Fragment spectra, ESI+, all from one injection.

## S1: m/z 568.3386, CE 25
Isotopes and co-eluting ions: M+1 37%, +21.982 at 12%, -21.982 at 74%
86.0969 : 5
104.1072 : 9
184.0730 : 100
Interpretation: lysophosphatidylcholine; LPC 22:6; C30H50NO7P; [M+H]+. The chain is known only by its carbons and double bonds. Elutes at 4.5 min.
Assigned peaks: 184.0730 = C5H15NO4P+; 104.1072 = C5H14NO+; 86.0969 = C5H12N+

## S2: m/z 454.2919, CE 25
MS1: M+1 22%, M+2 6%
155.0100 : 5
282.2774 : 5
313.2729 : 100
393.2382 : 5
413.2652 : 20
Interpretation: LPE 16:0, C21H44NO7P, [M+H]+; lysophosphatidylethanolamine by its class-specific fragments. The spectrum gives chain length, not branching or attachment site. Elutes at 4.5 min.
Assigned peaks: 413.2652 = C19H42O7P+; 313.2729 = C19H37O3+; 155.0100 = C3H8O5P+

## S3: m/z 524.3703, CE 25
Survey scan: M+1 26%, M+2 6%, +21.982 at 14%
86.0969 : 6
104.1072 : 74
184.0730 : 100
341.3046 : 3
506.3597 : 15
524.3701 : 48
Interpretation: LPC 18:0, C26H54NO7P, [M+H]+; lysophosphatidylcholine by its class-specific fragments. Elutes at 4.4 min.
Assigned peaks: 524.3701 = precursor; 506.3597 = C26H53NO6P+; 184.0730 = C5H15NO4P+; 104.1072 = C5H14NO+; 86.0969 = C5H12N+

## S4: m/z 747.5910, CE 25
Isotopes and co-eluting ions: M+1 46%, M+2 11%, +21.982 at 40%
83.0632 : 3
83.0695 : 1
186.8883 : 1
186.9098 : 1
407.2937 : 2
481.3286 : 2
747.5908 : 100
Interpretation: Unassigned. Elutes at 4.5 min.

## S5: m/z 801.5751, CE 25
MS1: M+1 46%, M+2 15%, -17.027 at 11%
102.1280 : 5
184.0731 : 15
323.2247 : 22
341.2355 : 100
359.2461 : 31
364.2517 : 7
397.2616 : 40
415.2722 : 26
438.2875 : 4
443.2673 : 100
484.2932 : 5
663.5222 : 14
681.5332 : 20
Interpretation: Unassigned. Elutes at 4.4 min.

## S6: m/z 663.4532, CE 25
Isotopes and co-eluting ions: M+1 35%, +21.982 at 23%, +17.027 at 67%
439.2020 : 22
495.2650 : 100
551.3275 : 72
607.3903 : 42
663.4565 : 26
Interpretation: Tris(2,4-di-tert-butylphenyl)phosphate, C42H63O4P, [M+H]+, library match (level 2). SMILES CC(C)(C)c1ccc(OP(=O)(Oc2ccc(C(C)(C)C)cc2C(C)(C)C)Oc2ccc(C(C)(C)C)cc2C(C)(C)C)c(C(C)(C)C)c1. Compound class: Organic acids and derivatives / Organic phosphoric acids and derivatives. Elutes at 4.5 min.
Assigned peaks: 663.4565 = precursor; 607.3903 = C38H56O4P+; 551.3275 = C34H48O4P+; 495.2650 = C30H40O4P+

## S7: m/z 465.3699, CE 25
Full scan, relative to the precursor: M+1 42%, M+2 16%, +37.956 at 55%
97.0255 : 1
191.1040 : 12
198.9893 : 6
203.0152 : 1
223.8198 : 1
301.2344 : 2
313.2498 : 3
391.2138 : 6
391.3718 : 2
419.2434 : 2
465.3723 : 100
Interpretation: Unknown. Elutes at 4.5 min.

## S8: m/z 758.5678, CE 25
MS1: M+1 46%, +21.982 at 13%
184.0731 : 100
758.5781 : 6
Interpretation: [M+H]+ of PC 34:2, C42H80NO8P (rule-based lipid annotation). Only the total of carbons and double bonds is known. Elutes at 4.5 min.
Assigned peaks: 758.5781 = precursor; 184.0731 = C5H15NO4P+

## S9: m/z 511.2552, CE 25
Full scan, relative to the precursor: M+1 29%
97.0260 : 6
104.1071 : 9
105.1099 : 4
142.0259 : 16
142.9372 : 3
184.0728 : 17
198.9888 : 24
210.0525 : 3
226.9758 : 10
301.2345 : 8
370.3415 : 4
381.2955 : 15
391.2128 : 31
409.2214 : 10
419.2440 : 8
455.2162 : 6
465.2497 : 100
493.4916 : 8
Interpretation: Not annotated. Elutes at 4.5 min.

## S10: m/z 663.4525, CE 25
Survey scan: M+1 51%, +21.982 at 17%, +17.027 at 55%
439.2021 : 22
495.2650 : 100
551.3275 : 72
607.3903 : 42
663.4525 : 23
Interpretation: C42H63O4P, seen as [M+H]+. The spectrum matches Tris(2,4-di-tert-butylphenyl)phosphate, CC(C)(C)c1ccc(OP(=O)(Oc2ccc(C(C)(C)C)cc2C(C)(C)C)Oc2ccc(C(C)(C)C)cc2C(C)(C)C)c(C(C)(C)C)c1 (MSI level 2). Elutes at 4.4 min.
Assigned peaks: 663.4525 = precursor; 607.3903 = C38H56O4P+; 551.3275 = C34H48O4P+; 495.2650 = C30H40O4P+

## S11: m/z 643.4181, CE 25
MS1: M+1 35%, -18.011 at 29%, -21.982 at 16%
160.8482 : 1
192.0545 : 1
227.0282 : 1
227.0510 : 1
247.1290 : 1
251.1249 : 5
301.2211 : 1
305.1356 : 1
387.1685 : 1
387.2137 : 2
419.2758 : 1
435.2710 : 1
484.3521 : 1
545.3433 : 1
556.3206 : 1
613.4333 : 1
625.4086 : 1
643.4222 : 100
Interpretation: Unassigned. Elutes at 4.4 min.

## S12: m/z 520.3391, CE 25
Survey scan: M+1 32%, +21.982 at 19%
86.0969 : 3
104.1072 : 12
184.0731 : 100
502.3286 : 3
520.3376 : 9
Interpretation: lysophosphatidylcholine; LPC 18:2; C26H50NO7P; [M+H]+. Elutes at 4.4 min.
Assigned peaks: 520.3376 = precursor; 184.0731 = C5H15NO4P+; 104.1072 = C5H14NO+

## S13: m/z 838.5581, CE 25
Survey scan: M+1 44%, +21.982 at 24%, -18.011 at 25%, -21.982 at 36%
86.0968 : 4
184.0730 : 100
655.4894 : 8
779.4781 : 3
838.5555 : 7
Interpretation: Composition C46H81NO10P+; not identified further. Elutes at 4.5 min.
Assigned peaks: 838.5555 = precursor; 184.0730 = C5H15NO4P+; 86.0968 = C5H12N+

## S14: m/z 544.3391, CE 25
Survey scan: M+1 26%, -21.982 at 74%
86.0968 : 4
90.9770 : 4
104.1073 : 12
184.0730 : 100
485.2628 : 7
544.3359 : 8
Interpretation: Lipid: LPC 20:4 (C28H50NO7P, [M+H]+). Double-bond position and branching are not determined. Elutes at 4.5 min.
Assigned peaks: 544.3359 = precursor; 184.0730 = C5H15NO4P+; 104.1073 = C5H14NO+; 86.0968 = C5H12N+

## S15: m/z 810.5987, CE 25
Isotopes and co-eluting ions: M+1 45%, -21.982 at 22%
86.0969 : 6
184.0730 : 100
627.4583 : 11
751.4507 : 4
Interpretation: Lipid: PC 38:4 (C46H84NO8P, [M+H]+). Elutes at 4.4 min.
Assigned peaks: 184.0730 = C5H15NO4P+; 86.0969 = C5H12N+

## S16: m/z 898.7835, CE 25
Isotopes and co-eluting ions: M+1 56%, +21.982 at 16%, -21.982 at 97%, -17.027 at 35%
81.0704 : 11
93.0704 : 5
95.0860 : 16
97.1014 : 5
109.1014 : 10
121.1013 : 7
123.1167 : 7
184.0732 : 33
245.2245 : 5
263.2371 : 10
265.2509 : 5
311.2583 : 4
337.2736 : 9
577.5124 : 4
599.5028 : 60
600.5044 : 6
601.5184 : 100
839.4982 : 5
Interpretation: triacylglycerol; TG 54:5; C57H100O6; [M+NH4]+. Only the total of carbons and double bonds is known. Elutes at 4.5 min.
Assigned peaks: 601.5184 = C39H69O4+; 599.5028 = C39H67O4+; 337.2736 = C21H37O3+; 311.2583 = C19H35O3+; 263.2371 = C18H31O+; 123.1167 = C9H15+; 121.1013 = C9H13+; 109.1014 = C8H13+; 97.1014 = C7H13+; 95.0860 = C7H11+; 93.0704 = C7H9+; 81.0704 = C6H9+

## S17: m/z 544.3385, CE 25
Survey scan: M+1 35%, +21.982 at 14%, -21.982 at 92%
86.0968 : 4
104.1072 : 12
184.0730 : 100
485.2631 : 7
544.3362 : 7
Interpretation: Fragments are those of a lysophosphatidylcholine. Mass fits LPC 20:4, C28H50NO7P, as [M+H]+. Double-bond position and branching are not determined. Elutes at 4.4 min.
Assigned peaks: 544.3362 = precursor; 184.0730 = C5H15NO4P+; 104.1072 = C5H14NO+; 86.0968 = C5H12N+

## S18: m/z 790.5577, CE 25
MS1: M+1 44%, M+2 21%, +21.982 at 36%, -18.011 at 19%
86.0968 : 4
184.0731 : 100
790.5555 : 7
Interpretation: Likely formula C42H80NO10P ([M+H]+, ion C42H81NO10P+). Class: Glycerophospholipids. Elutes at 4.4 min.
Assigned peaks: 790.5555 = precursor; 184.0731 = C5H15NO4P+

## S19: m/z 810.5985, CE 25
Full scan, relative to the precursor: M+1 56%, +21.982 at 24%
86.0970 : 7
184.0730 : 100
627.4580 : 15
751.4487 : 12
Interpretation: PC 38:4, C46H84NO8P, [M+H]+; phosphatidylcholine by its class-specific fragments. Elutes at 4.6 min.
Assigned peaks: 184.0730 = C5H15NO4P+; 86.0970 = C5H12N+

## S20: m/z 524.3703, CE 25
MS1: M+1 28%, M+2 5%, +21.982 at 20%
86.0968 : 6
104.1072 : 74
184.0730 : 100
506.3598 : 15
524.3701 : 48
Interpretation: Fragments are those of a lysophosphatidylcholine. Mass fits LPC 18:0, C26H54NO7P, as [M+H]+. Elutes at 4.5 min.
Assigned peaks: 524.3701 = precursor; 506.3598 = C26H53NO6P+; 184.0730 = C5H15NO4P+; 104.1072 = C5H14NO+; 86.0968 = C5H12N+

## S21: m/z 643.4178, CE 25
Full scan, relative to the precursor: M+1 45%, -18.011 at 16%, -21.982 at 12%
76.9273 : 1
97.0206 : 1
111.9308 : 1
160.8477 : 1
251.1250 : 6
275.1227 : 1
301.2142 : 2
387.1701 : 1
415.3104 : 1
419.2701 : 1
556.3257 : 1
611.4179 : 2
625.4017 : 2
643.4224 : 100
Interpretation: No confident match or formula. Elutes at 4.5 min.

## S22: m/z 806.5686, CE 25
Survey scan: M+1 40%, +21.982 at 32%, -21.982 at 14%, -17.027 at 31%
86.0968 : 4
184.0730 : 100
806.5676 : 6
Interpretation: Fragments are those of a phosphatidylcholine. Mass fits PC 38:6, C46H80NO8P, as [M+H]+. Only the total of carbons and double bonds is known. Elutes at 4.4 min.
Assigned peaks: 806.5676 = precursor; 184.0730 = C5H15NO4P+; 86.0968 = C5H12N+

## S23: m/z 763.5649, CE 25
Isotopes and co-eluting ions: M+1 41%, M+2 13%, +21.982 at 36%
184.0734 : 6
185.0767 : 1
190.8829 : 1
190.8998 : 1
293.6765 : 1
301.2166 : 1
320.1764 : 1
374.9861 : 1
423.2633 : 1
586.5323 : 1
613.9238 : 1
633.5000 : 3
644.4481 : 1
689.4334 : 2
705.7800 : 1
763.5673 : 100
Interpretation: Not annotated. Elutes at 4.5 min.

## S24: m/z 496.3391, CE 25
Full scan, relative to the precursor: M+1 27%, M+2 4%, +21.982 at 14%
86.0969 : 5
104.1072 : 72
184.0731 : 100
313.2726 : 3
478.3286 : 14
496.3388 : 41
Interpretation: Level 3: LPC 16:0 | C24H50NO7P | [M+H]+. Elutes at 4.4 min.
Assigned peaks: 496.3388 = precursor; 478.3286 = C24H49NO6P+; 184.0731 = C5H15NO4P+; 104.1072 = C5H14NO+; 86.0969 = C5H12N+

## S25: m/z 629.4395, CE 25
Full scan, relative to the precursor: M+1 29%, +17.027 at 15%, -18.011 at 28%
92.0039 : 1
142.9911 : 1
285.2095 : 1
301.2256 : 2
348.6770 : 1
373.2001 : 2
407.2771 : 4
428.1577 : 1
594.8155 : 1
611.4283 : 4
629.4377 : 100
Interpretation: No confident match or formula. Elutes at 4.5 min.

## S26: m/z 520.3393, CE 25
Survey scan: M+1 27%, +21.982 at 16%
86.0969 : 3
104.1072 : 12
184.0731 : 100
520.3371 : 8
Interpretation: Level 3: LPC 18:2 | C26H50NO7P | [M+H]+. Elutes at 4.5 min.
Assigned peaks: 520.3371 = precursor; 184.0731 = C5H15NO4P+; 104.1072 = C5H14NO+

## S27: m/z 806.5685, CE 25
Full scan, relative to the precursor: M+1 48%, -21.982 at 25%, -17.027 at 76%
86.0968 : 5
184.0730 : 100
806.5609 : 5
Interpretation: [M+H]+ of PC 38:6, C46H80NO8P. Elutes at 4.5 min.
Assigned peaks: 184.0730 = C5H15NO4P+; 86.0968 = C5H12N+

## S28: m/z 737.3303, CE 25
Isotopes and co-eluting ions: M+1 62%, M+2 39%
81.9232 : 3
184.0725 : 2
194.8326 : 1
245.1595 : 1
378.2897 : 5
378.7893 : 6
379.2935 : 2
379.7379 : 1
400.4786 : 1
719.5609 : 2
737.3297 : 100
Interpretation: Unknown. Elutes at 4.5 min.

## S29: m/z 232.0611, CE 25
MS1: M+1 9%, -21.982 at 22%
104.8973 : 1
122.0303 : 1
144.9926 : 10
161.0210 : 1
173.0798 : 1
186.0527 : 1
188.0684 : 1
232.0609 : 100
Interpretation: [M+Na]+ of C7H15NO4S: 3[N-Morpholino]propane sulfonic acid, O=S(=O)(O)CCCN1CCOCC1, or an isomer much like it. Elutes at 4.4 min.
Assigned peaks: 232.0609 = precursor; 173.0798 = C6H14NaO4+; 144.9926 = C3H6NaO3S+
Possible structures for C7H15NO4S [M+Na]+ (probability): 3[N-Morpholino]propane sulfonic acid, O=S(=O)(O)CCCN1CCOCC1 (0.47); other (0.53)

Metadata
Sample origin: Mus musculus
Instrument: Thermo Q Exactive Plus Orbitrap
Sample: method: positive mode, reversed phase C18; time: 3 h NAC; treatment: 24 h fasting then N-acetylcysteine; genotype: wild type; material: liver; chromatography: Reversed phase; ACQUITY UPLC CSH C18 (100 x 2.1mm,1.7um)
Title: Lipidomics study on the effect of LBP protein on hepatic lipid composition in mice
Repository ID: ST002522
